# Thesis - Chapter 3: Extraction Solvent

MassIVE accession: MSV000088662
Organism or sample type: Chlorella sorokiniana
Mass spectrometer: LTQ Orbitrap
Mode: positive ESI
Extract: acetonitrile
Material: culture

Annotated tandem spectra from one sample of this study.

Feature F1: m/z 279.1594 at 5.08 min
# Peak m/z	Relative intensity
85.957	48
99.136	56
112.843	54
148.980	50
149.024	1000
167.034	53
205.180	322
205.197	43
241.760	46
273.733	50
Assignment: C16H23O4+; most likely C16H22O4 as [M+H]+. No structure assigned. Class: Benzene and substituted derivatives. (p = 0.96).
Possible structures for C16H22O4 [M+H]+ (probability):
Dibutyl phthalate, CCCCOC(=O)c1ccccc1C(=O)OCCCC (0.28)
Diisobutyl phthalate, CC(C)COC(=O)c1ccccc1C(=O)OCC(C)C (0.05)
Dibutyl terephthalate, CCCCOC(=O)c1ccc(C(=O)OCCCC)cc1 (0.04)
not listed (0.63)
Peak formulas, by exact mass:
167.034 C8H7O4+
149.024 C8H5O3+

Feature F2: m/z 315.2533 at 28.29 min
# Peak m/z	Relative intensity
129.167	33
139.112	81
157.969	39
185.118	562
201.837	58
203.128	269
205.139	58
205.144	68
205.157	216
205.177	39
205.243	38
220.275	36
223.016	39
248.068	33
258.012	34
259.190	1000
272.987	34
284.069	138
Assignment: C18H35O4+; most likely C18H34O4 as [M+H]+. No structure assigned. Class: Fatty Acyls. (p = 0.97).
Possible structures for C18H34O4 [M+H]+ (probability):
Dibutyl sebacate, CCCCOC(=O)CCCCCCCCC(=O)OCCCC (0.25)
1-O-butyl 10-O-(2-methylpropyl) decanedioate, CCCCOC(=O)CCCCCCCCC(=O)OCC(C)C (0.04)
bis(2-methylpropyl) decanedioate, CC(C)COC(=O)CCCCCCCCC(=O)OCC(C)C (0.03)
not listed (0.68)
Peak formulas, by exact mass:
259.190 C14H27O4+ (loss of C4H8)
205.144 C10H21O4+
203.128 C10H19O4+
185.118 C10H17O3+
139.112 C9H15O+

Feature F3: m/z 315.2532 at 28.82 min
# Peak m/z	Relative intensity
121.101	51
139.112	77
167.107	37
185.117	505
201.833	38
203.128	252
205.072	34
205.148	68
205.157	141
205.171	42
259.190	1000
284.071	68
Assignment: C18H35O4+; most likely C18H34O4 as [M+H]+. No structure assigned. Class: Fatty Acyls. (p = 0.97).
Possible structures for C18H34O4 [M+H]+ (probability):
Dibutyl sebacate, CCCCOC(=O)CCCCCCCCC(=O)OCCCC (0.25)
1-O-butyl 10-O-(2-methylpropyl) decanedioate, CCCCOC(=O)CCCCCCCCC(=O)OCC(C)C (0.04)
bis(2-methylpropyl) decanedioate, CC(C)COC(=O)CCCCCCCCC(=O)OCC(C)C (0.03)
not listed (0.68)
Peak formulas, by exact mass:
259.190 C14H27O4+ (loss of C4H8)
203.128 C10H19O4+
185.117 C10H17O3+
139.112 C9H15O+
121.101 C9H13+

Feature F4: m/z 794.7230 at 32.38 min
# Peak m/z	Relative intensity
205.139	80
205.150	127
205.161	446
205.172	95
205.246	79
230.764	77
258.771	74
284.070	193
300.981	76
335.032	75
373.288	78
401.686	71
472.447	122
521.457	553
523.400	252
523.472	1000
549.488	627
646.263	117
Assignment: [M+NH4]+ of TG 46:1, C49H92O6 (rule-based lipid annotation).
Peak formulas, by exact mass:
549.488 C35H65O4+
523.472 C33H63O4+
521.457 C33H61O4+
373.288 C28H37+

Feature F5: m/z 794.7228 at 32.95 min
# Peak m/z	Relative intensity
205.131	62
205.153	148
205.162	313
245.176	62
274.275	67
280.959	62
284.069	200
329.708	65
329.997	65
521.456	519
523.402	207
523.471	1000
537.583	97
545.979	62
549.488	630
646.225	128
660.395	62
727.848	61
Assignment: [M+NH4]+ of TG 46:1, C49H92O6 (rule-based lipid annotation).
Peak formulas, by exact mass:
549.488 C35H65O4+
523.471 C33H63O4+
521.456 C33H61O4+
274.275 C16H36NO2+

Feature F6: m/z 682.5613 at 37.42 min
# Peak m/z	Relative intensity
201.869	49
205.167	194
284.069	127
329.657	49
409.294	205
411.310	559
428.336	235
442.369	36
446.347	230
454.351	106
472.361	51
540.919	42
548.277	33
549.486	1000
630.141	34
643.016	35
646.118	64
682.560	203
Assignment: The ion is C40H76NO7+. Class: Glycerolipids. (p = 0.94).
Peak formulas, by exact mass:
682.560 C40H76NO7+ precursor
549.486 C35H65O4+
454.351 C26H48NO5+
446.347 C24H48NO6+
428.336 C24H46NO5+
411.310 C24H43O5+
409.294 C24H41O5+
